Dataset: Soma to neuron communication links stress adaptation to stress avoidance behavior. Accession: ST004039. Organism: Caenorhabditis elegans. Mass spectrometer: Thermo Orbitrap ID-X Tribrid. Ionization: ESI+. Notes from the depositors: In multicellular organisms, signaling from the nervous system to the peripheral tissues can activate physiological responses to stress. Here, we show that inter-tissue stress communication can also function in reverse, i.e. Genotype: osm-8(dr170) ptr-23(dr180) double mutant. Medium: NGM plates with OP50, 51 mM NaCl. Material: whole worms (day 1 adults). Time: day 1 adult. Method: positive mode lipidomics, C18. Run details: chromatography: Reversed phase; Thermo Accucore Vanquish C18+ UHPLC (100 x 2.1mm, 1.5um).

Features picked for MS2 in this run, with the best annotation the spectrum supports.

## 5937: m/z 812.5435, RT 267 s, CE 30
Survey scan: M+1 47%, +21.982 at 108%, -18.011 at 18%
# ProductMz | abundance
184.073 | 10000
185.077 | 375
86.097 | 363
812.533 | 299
Ion formula C44H79NO10P+; adduct and structure open. Likely class: Glycerophospholipids. Estimated probability 0.97.

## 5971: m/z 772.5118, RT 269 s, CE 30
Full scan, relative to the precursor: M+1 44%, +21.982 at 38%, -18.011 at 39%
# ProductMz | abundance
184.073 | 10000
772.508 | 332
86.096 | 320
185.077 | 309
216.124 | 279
C41H75NO10P+; most likely C41H74NO10P as [M+H]+. No structure assigned. Likely class: Glycerophospholipids. Estimated probability 0.91.

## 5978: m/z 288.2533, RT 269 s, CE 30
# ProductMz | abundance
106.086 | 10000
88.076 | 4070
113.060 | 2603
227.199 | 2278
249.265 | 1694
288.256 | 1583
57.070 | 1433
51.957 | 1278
Lauryl diethanolamide, CCCCCCCCCCCC(=O)N(CCO)CCO or a close isomer (C16H33NO3, [M+H]+). Likely class: Fatty Acyls. Estimated probability 0.95.
Structure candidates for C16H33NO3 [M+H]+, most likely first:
- Lauryl diethanolamide, CCCCCCCCCCCC(=O)N(CCO)CCO, p=0.15
- not listed, p=0.85

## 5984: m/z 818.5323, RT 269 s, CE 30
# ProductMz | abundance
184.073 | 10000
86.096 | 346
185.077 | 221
Lipid PC 38:8;O (C46H76NO9P, [M+H]+); chains and positions are not fixed. Estimated probability 0.94.

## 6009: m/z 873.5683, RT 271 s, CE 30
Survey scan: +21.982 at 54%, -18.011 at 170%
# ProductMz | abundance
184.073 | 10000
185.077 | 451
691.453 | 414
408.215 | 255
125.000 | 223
Not annotated.

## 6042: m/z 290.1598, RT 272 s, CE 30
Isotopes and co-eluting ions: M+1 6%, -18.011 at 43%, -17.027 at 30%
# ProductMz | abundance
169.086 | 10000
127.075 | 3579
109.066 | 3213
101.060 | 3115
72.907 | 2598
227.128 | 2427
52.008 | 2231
Ion formula C13H24NO6+; adduct and structure open. Estimated probability 0.95.

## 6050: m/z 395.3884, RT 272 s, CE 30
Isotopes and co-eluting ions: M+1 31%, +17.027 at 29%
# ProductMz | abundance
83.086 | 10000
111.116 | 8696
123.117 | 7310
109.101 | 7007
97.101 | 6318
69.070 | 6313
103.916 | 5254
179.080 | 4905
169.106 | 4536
Ion formula C26H51O2+; adduct and structure open. Estimated probability 0.98.

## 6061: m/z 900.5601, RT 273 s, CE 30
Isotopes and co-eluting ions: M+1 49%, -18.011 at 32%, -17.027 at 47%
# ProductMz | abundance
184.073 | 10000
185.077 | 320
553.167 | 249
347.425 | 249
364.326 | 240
Unknown.

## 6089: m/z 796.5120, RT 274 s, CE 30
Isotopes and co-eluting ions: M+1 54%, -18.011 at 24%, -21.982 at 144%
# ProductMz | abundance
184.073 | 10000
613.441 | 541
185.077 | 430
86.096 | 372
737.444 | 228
Ion formula C43H75NO10P+; adduct and structure open. Likely class: Glycerophospholipids. Estimated probability 0.98.
Structure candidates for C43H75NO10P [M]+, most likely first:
- CCCc1cc(C)c(CCCCCCCCC(=O)OCC(COP(=O)(O)OCC[N+](C)(C)C)OC(=O)CCCCCCCCc2oc(CCC)c(C)c2C)o1 (in silico), p=0.06
- CCCc1cc(C)c(CCCCCCCCC(=O)OC(COC(=O)CCCCCCCCc2oc(CCC)c(C)c2C)COP(=O)(O)OCC[N+](C)(C)C)o1 (in silico), p=0.05
- not listed, p=0.89

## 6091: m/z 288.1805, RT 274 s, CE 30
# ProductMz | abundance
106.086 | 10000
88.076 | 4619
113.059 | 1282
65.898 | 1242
Ion formula C14H26NO5+; adduct and structure open. Estimated probability 0.97.

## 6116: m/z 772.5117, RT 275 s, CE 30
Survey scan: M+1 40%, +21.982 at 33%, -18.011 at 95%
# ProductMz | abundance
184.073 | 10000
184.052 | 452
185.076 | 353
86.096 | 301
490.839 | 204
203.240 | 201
Lipid PS 35:3 (C41H74NO10P, [M+H]+); chains and positions are not fixed. Estimated probability 0.95.

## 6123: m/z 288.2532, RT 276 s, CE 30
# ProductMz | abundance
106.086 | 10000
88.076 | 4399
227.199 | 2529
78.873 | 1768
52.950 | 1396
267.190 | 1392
Lauryl diethanolamide, CCCCCCCCCCCC(=O)N(CCO)CCO or a close isomer (C16H33NO3, [M+H]+). Likely class: Fatty Acyls. Estimated probability 0.97.
Structure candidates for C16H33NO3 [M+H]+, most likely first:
- Lauryl diethanolamide, CCCCCCCCCCCC(=O)N(CCO)CCO, p=0.16
- not listed, p=0.84

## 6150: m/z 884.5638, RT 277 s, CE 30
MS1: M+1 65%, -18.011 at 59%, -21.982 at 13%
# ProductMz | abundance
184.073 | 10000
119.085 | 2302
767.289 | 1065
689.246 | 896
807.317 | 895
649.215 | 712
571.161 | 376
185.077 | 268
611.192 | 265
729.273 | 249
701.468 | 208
Unassigned.

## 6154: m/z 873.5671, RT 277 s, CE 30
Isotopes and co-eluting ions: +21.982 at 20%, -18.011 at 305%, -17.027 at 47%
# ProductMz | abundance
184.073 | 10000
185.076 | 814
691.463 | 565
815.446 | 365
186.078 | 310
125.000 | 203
Not annotated.

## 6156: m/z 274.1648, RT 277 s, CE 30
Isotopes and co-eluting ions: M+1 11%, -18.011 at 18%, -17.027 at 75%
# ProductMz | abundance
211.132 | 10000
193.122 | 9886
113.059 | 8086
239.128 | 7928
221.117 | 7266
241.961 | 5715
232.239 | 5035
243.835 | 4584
C13H24NO5+; most likely C13H20O5 as [M+NH4]+. No structure assigned. Estimated probability 0.95.

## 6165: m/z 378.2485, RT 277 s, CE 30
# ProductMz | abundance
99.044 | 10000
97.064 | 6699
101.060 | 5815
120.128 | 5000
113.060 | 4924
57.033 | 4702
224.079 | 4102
Ion formula C18H36NO7+; adduct and structure open. Estimated probability 0.92.

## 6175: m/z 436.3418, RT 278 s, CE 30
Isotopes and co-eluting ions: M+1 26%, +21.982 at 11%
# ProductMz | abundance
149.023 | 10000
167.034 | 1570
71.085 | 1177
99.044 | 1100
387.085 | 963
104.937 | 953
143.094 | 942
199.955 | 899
C26H46NO4+; most likely C26H42O4 as [M+NH4]+. No structure assigned. Likely class: Benzene and substituted derivatives. Estimated probability 0.90.
Structure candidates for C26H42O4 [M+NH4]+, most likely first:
- Dinonyl phthalate, CCCCCCCCCOC(=O)c1ccccc1C(=O)OCCCCCCCCC, p=0.11
- Octyl decyl phthalate, CCCCCCCCCCOC(=O)c1ccccc1C(=O)OCCCCCCCC, p=0.05
- 1-O-heptyl 2-O-undecyl benzene-1,2-dicarboxylate, CCCCCCCCCCCOC(=O)c1ccccc1C(=O)OCCCCCCC, p=0.04
- bis(2-ethylheptyl) benzene-1,2-dicarboxylate, CCCCCC(CC)COC(=O)c1ccccc1C(=O)OCC(CC)CCCCC, p=0.03
- not listed, p=0.77

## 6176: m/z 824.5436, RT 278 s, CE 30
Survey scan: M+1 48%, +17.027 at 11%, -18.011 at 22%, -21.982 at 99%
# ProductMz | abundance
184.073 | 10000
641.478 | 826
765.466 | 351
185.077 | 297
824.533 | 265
Ion formula C45H79NO10P+; adduct and structure open. Likely class: Glycerophospholipids. Estimated probability 1.00.

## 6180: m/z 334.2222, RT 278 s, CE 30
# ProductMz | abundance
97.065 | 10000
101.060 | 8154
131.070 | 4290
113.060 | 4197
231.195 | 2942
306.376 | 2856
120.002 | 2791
Ion formula C16H32NO6+; adduct and structure open. Estimated probability 0.95.

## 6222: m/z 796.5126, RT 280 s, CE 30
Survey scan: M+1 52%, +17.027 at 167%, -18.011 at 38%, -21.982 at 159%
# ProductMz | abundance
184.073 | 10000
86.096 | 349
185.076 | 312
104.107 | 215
Ion formula C43H75NO10P+; adduct and structure open. Likely class: Glycerophospholipids. Estimated probability 0.98.
Structure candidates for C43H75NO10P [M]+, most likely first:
- CCCc1cc(C)c(CCCCCCCCC(=O)OCC(COP(=O)(O)OCC[N+](C)(C)C)OC(=O)CCCCCCCCc2oc(CCC)c(C)c2C)o1 (in silico), p=0.06
- CCCc1cc(C)c(CCCCCCCCC(=O)OC(COC(=O)CCCCCCCCc2oc(CCC)c(C)c2C)COP(=O)(O)OCC[N+](C)(C)C)o1 (in silico), p=0.05
- not listed, p=0.89

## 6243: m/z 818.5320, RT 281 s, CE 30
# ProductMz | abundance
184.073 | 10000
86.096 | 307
Lipid PC 38:8;O (C46H76NO9P, [M+H]+); chains and positions are not fixed. Estimated probability 0.94.

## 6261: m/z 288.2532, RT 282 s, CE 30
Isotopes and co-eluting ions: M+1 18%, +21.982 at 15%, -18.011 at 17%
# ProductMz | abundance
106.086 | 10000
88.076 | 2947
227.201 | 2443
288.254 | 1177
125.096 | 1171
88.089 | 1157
Lauryl diethanolamide, CCCCCCCCCCCC(=O)N(CCO)CCO or a close isomer (C16H33NO3, [M+H]+). Likely class: Fatty Acyls. Estimated probability 0.98.
Structure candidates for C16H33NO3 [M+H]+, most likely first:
- Lauryl diethanolamide, CCCCCCCCCCCC(=O)N(CCO)CCO, p=0.16
- not listed, p=0.84

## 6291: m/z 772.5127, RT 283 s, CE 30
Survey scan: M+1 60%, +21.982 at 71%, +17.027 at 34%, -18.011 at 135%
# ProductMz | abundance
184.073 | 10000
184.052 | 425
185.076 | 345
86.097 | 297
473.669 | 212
Lipid PS 35:3 (C41H74NO10P, [M+H]+); chains and positions are not fixed. Estimated probability 0.95.

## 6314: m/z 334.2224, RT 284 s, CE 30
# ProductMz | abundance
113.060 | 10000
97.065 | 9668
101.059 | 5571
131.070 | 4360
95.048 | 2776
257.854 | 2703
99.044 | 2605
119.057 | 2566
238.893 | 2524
Ion formula C16H32NO6+; adduct and structure open. Estimated probability 0.95.

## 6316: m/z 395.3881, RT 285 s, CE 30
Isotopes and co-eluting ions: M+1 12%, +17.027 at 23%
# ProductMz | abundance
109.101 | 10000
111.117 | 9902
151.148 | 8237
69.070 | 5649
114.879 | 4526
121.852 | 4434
Ion formula C26H51O2+; adduct and structure open. Estimated probability 0.99.

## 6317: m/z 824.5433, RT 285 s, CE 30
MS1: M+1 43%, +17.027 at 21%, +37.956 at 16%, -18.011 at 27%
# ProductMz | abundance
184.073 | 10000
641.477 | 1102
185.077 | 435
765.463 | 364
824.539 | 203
Ion formula C45H79NO10P+; adduct and structure open. Likely class: Glycerophospholipids. Estimated probability 1.00.

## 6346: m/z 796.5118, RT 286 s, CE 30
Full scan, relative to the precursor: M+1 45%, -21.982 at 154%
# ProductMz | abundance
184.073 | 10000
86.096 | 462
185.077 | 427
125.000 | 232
Ion formula C43H75NO10P+; adduct and structure open. Likely class: Glycerophospholipids. Estimated probability 0.98.
Structure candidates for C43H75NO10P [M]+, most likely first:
- CCCc1cc(C)c(CCCCCCCCC(=O)OCC(COP(=O)(O)OCC[N+](C)(C)C)OC(=O)CCCCCCCCc2oc(CCC)c(C)c2C)o1 (in silico), p=0.06
- CCCc1cc(C)c(CCCCCCCCC(=O)OC(COC(=O)CCCCCCCCc2oc(CCC)c(C)c2C)COP(=O)(O)OCC[N+](C)(C)C)o1 (in silico), p=0.05
- not listed, p=0.89

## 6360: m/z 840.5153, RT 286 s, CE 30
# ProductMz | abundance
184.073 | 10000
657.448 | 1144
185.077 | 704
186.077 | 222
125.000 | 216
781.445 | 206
Ion formula C46H76NNaO9P+; adduct and structure open. Likely class: Glycerophospholipids. This ion alone may not settle the call. Estimated probability 0.92.

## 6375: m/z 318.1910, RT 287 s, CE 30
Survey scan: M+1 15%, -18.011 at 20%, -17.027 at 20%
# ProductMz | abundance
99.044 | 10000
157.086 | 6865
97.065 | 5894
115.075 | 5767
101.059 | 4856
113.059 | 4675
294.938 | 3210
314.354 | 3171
C15H28NO6+; most likely C15H24O6 as [M+NH4]+. No structure assigned. Estimated probability 0.90.
